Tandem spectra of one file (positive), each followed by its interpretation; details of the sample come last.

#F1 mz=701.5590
184.073,100 [C5H15NO4P+]
185.077,4
701.559,21 [precursor]
Best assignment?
SM 34:2;O2, C39H77N2O6P, [M+H]+; sphingomyelin by its class-specific fragments. RT = 559 s

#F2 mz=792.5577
86.097,7 [C5H12N+]
146.982,5
184.073,100 [C5H15NO4P+]
185.077,10
650.524,4 [C39H73NO4P+]
651.537,41 [C43H71O4+]
652.538,22
653.543,9
780.565,5
788.457,4
789.481,4
789.552,4
790.574,11
792.569,44
What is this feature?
Composition C45H79NO8P+; not identified further. Class: Glycerophospholipids. RT = 564 s

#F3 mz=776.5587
146.983,36 [C4H4O4P+]
184.073,100 [C5H15NO4P+]
385.275,33
386.276,13
389.304,6 [C25H41O3+]
392.289,18 [C20H43NO4P+]
597.488,16
635.542,8 [C43H71O3+]
694.000,8
721.471,10
722.482,7
772.573,7
774.553,14
776.561,50 [precursor]
Which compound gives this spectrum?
Composition C45H79NO7P+; not identified further. Class: Glycerophospholipids. RT = 566 s

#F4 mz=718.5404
124.997,4
184.074,83 [C5H15NO4P+]
185.074,10
339.293,4
540.480,6
558.469,4
576.503,4
577.424,5 [C31H62O7P+]
577.520,100 [C37H69O4+]
578.521,31
579.529,7
715.493,4
716.562,7
718.538,55 [precursor]
Identity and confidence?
Composition C39H77NO8P+; not identified further. Class: Glycerophospholipids. RT = 567 s

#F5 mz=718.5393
86.099,4
124.999,9 [C2H6O4P+]
184.074,100
185.074,7
239.240,5
308.301,4
313.271,3
577.444,3
577.519,87 [C37H69O4+]
578.521,17
579.528,7
715.526,4
716.557,6
718.544,20 [precursor]
Identity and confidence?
Composition C39H77NO8P+; not identified further. Class: Glycerophospholipids. RT = 569 s

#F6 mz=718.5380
149.131,3
184.073,100 [C5H15NO4P+]
186.075,4
265.249,4
308.293,6 [C20H38NO+]
339.288,4
577.519,64 [C37H69O4+]
578.519,32
578.646,3
579.535,3
716.553,5
718.538,29 [precursor]
Which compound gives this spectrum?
Composition C39H77NO8P+; not identified further. Class: Glycerophospholipids. RT = 570 s

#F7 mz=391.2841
113.135,12
114.135,4
121.030,5
149.024,100 [C8H5O3+]
167.035,8
169.964,4
178.047,6
225.046,6
280.803,4
321.185,5
349.740,5
370.767,7
381.752,4
389.227,6
What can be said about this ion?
C24H39O4+; most likely C24H38O4 as [M+H]+. No structure assigned. Class: Benzene and substituted derivatives. RT = 575 s.
Candidates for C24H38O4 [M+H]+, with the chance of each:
- 2-hexadecoxycarbonylbenzoic acid, CCCCCCCCCCCCCCCCOC(=O)c1ccccc1C(=O)O (0.08)
- Dioctyl Phthalate, CCCCCCCCOC(=O)c1ccccc1C(=O)OCCCCCCCC (0.05)
- 1-O-heptyl 2-O-nonyl benzene-1,2-dicarboxylate, CCCCCCCCCOC(=O)c1ccccc1C(=O)OCCCCCCC (0.03)
- other (0.84)

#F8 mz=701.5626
184.073,100 [C5H15NO4P+]
185.078,13
559.506,3
701.555,18 [precursor]
What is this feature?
[M+H]+ of SM 34:2;O2, C39H77N2O6P (rule-based lipid annotation). Only the total of carbons and double bonds is known. RT = 579 s

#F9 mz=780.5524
146.981,4
184.073,100 [C5H15NO4P+]
597.482,4
780.552,9 [precursor]
Which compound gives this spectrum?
C44H79NO8P+; most likely C44H78NO8P as [M+H]+. No structure assigned. Class: Glycerophospholipids. RT = 581 s

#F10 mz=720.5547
125.000,5 [C2H6O4P+]
184.074,100 [C5H15NO4P+]
185.076,6
577.519,19 [C37H69O4+]
578.517,4
718.535,5
720.556,18 [precursor]
What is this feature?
Level 3: PC 31:0 | C39H78NO8P | [M+H]+. RT = 581 s

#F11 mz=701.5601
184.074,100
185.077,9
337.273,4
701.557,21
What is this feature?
Lipid: SM 34:2;O2 (C39H77N2O6P, [M+H]+). RT = 581 s

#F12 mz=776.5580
86.099,5
146.983,19 [C4H4O4P+]
184.074,100
385.271,32
386.282,13
392.289,7 [C20H43NO4P+]
597.483,16
635.540,5 [C43H71O3+]
637.570,5
638.554,5
693.984,5
721.473,16
774.538,11
776.561,23 [precursor]
Best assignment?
Composition C45H79NO7P+; not identified further. Class: Glycerophospholipids. RT = 583 s

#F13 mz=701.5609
125.000,11 [C2H6O4P+]
184.073,100 [C5H15NO4P+]
185.078,6
364.262,4
701.557,31 [precursor]
Best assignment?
sphingomyelin; SM 34:2;O2; C39H77N2O6P; [M+H]+. Sum composition; the individual chains are not resolved. RT = 585 s

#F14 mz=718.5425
184.074,100 [C5H15NO4P+]
185.077,6
577.517,14 [C37H69O4+]
578.521,7
716.563,5
718.542,5 [precursor]
Best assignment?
Composition C39H77NO8P+; not identified further. Class: Glycerophospholipids. RT = 585 s

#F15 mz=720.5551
125.001,5
184.073,100 [C5H15NO4P+]
185.076,5
577.518,14 [C37H69O4+]
578.523,7 [C33H73NO4P+]
718.540,6
720.559,21 [precursor]
Identity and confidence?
Fragments are those of a phosphatidylcholine. Mass fits PC 31:0, C39H78NO8P, as [M+H]+. Only the total of carbons and double bonds is known. RT = 589 s

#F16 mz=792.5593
109.101,3
124.998,5
146.983,4 [C4H4O4P+]
184.073,100 [C5H15NO4P+]
185.078,8
341.301,4
355.276,4
651.537,24 [C43H71O4+]
652.542,15 [C39H75NO4P+]
653.549,13 [C43H73O4+]
654.558,9
747.501,4
788.573,3
790.530,6
Identity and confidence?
Composition C45H79NO8P+; not identified further. Class: Glycerophospholipids. RT = 589 s

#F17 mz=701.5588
86.098,4
184.074,100 [C5H15NO4P+]
185.075,4
701.558,20 [precursor]
Best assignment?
[M+H]+ of SM 34:2;O2, C39H77N2O6P (rule-based lipid annotation). RT = 590 s

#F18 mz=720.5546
184.073,100 [C5H15NO4P+]
185.076,9
577.521,18 [C37H69O4+]
578.521,8
717.561,4
718.541,11
720.552,48 [precursor]
Identity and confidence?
Lipid: PC 31:0 (C39H78NO8P, [M+H]+). RT = 591 s

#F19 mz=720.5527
124.998,4
184.073,100 [C5H15NO4P+]
185.078,7
577.519,11 [C37H69O4+]
578.522,4
718.541,5
720.553,20 [precursor]
What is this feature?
Level 3: PC 31:0 | C39H78NO8P | [M+H]+. Sum composition; the individual chains are not resolved. RT = 593 s

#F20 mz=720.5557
124.996,3
184.073,100 [C5H15NO4P+]
185.076,8
577.516,14 [C37H69O4+]
578.523,6 [C33H73NO4P+]
717.571,3
718.540,6
720.554,25 [precursor]
What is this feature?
PC 31:0, C39H78NO8P, [M+H]+; phosphatidylcholine by its class-specific fragments. RT = 594 s

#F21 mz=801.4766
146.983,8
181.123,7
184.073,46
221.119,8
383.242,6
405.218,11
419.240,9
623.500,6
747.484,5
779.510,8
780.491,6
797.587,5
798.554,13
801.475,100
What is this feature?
No annotation. RT = 595 s

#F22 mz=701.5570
125.001,9 [C2H6O4P+]
184.073,100 [C5H15NO4P+]
185.077,7
337.274,6
338.274,4
701.561,16 [precursor]
What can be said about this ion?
Lipid: SM 34:2;O2 (C39H77N2O6P, [M+H]+). Only the total of carbons and double bonds is known. RT = 596 s

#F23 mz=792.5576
181.120,3
184.074,100 [C5H15NO4P+]
185.080,5
649.517,4
651.533,23 [C43H71O4+]
652.540,12 [C39H75NO4P+]
653.549,22 [C43H73O4+]
654.552,7
788.570,4
789.553,3
790.542,8
What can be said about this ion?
Composition C45H79NO8P+; not identified further. Class: Glycerophospholipids. RT = 597 s

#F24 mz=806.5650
146.981,7
184.074,100 [C5H15NO4P+]
623.509,5
624.508,4
747.485,5
802.490,4
804.555,5
806.566,41 [precursor]
Annotation?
C46H81NO8P+; most likely C46H80NO8P as [M+H]+. No structure assigned. Class: Glycerophospholipids. RT = 600 s

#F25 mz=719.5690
184.073,100 [C5H15NO4P+]
185.077,6
577.517,6
719.569,25 [precursor]
Best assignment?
C39H80N2O7P+; most likely C39H79N2O7P as [M+H]+. No structure assigned. RT = 601 s

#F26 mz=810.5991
124.999,6 [C2H6O4P+]
146.982,3
184.073,100 [C5H15NO4P+]
185.076,7
623.503,3
624.502,4
806.573,6
807.573,8
808.583,20
810.605,22 [precursor]
What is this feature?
C46H85NO8P+; most likely C46H84NO8P as [M+H]+. No structure assigned. Class: Glycerophospholipids. RT = 601 s

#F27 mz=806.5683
124.999,4
146.984,7 [C4H4O4P+]
184.074,100 [C5H15NO4P+]
185.075,6
601.522,3
623.504,9
624.506,5
747.489,5 [C43H72O8P+ (C3H9N lost)]
748.506,4
804.568,4
806.571,29 [precursor]
What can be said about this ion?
C46H81NO8P+; most likely C46H80NO8P as [M+H]+. No structure assigned. Class: Glycerophospholipids. RT = 601 s

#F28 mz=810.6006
125.000,4 [C2H6O4P+]
184.073,100 [C5H15NO4P+]
185.077,6
806.562,5
807.571,8
808.584,18
810.599,22 [precursor]
What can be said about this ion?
C46H85NO8P+; most likely C46H84NO8P as [M+H]+. No structure assigned. Class: Glycerophospholipids. RT = 603 s

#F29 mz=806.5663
146.983,7 [C4H4O4P+]
184.073,100 [C5H15NO4P+]
185.074,5
623.498,6
624.509,4
747.497,6 [C43H72O8P+ (C3H9N lost)]
806.568,21 [precursor]
Which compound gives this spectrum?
C46H81NO8P+; most likely C46H80NO8P as [M+H]+. No structure assigned. Class: Glycerophospholipids. RT = 604 s

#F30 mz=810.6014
125.000,4
184.073,100 [C5H15NO4P+]
185.074,5
806.567,8
807.573,12
808.585,26
810.598,41 [precursor]
Which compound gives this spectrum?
C46H85NO8P+; most likely C46H84NO8P as [M+H]+. No structure assigned. Class: Glycerophospholipids. RT = 606 s

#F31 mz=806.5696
124.999,5 [C2H6O4P+]
146.980,7
184.073,100 [C5H15NO4P+]
185.077,5
623.511,5
624.503,3
747.506,4
806.564,20
Which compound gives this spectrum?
C46H81NO8P+; most likely C46H80NO8P as [M+H]+. No structure assigned. Class: Glycerophospholipids. RT = 607 s

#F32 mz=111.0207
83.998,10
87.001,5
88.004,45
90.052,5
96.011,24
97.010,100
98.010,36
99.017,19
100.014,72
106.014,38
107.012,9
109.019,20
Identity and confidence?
Unknown. RT = 608 s

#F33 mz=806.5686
125.001,4 [C2H6O4P+]
184.074,100 [C5H15NO4P+]
185.075,7
623.500,8
747.494,6 [C43H72O8P+ (C3H9N lost)]
748.491,4 [C42H71NO8P+ (C4H10 lost)]
804.561,6
806.570,26 [precursor]
What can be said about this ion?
C46H81NO8P+; most likely C46H80NO8P as [M+H]+. No structure assigned. Class: Glycerophospholipids. RT = 608 s

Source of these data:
Organism: Mus musculus
MS platform: maXis
Study: CalTech murine model autism study
